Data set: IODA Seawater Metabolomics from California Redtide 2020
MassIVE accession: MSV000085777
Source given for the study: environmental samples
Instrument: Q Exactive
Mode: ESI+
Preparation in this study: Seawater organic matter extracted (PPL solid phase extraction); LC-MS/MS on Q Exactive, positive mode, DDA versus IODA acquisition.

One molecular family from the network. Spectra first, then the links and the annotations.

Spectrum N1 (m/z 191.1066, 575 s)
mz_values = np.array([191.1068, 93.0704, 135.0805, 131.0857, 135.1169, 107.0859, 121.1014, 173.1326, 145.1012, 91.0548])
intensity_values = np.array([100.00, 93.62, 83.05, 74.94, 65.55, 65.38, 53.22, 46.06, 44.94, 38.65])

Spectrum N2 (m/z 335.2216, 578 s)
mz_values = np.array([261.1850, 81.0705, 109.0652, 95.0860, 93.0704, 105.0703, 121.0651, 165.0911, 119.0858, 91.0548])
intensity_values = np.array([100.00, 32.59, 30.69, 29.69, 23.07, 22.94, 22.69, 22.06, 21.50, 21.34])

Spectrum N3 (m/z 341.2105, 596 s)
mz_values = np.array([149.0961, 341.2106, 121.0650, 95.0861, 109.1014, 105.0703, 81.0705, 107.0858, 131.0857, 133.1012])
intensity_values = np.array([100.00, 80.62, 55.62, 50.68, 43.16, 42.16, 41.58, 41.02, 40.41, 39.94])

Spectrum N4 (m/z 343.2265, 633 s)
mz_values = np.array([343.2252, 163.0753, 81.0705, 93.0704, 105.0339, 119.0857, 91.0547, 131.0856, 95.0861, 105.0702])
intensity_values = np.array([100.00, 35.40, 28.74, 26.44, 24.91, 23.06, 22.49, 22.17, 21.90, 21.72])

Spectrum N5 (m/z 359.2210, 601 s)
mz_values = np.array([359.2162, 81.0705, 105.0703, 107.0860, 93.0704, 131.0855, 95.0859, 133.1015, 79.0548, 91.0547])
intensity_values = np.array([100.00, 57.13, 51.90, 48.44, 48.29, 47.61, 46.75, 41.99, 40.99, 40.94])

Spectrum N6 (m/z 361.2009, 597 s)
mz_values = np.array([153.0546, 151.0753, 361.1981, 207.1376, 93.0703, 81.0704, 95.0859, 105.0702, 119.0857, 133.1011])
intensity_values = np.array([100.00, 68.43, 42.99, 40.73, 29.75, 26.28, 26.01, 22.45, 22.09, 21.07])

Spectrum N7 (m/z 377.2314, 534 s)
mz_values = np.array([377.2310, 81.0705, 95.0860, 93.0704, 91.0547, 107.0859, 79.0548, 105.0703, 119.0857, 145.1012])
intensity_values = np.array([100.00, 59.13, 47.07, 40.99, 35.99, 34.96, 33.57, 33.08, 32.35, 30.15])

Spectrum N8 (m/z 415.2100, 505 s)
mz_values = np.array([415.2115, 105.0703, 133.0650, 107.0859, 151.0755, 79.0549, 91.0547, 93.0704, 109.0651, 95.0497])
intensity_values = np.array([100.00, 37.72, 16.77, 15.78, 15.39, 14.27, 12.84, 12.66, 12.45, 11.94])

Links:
N8 = N5 +C2O2 (55.9890)
N7 = N5 +H2O (18.0103)
N5 = N4 +O (15.9945)
N5 = N2 +C2 (23.9994)
N5 = N3 +H2O (18.0105)
N5 = N1 +C10H16O2 (168.1144)
N6 = N5 +O -CH2 (1.9799)

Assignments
N5: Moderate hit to Canrenoic acid, CC12CCC(=O)C=C1C=CC1C2CCC2(C)C1CCC2(O)CCC(=O)O; C22H30O4 as [M+H]+. The formula is firmer than the structure. Class: Lipids and lipid-like molecules > Steroids and steroid derivatives.
N8: C24H31O6+; most likely C24H30O6 as [M+H]+. No structure assigned.
N7: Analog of 7-hydroxy-1,4a-dimethyl-9-oxo-7-propan-2-yl-2,3,4,4b,5,6,10,10a-octahydrophenanthrene-1-carboxylic acid (CC(C)C1(O)C=C2C(=O)CC3C(C)(C(=O)O)CCCC3(C)C2CC1); mass difference +42.0106, +C2H2O. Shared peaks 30, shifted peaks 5. That gives C22H32O5 ([M+H]+). The link is tentative.
N4: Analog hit: Canrenoic acid | CC12CCC(=O)C=C1C=CC1C2CCC2(C)C1CCC2(O)CCC(=O)O | [M+H]+ | delta -15.9949 | -O. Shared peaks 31, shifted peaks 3. Ion C22H31O3+, neutral C22H30O3. The formula is firmer than the structure.
N2: C20H31O4+; most likely C20H30O4 as [M+H]+. No structure assigned.
N3: The ion is C22H29O3+.
N1: The ion is C12H15O2+.
N6: The ion is C21H29O5+.
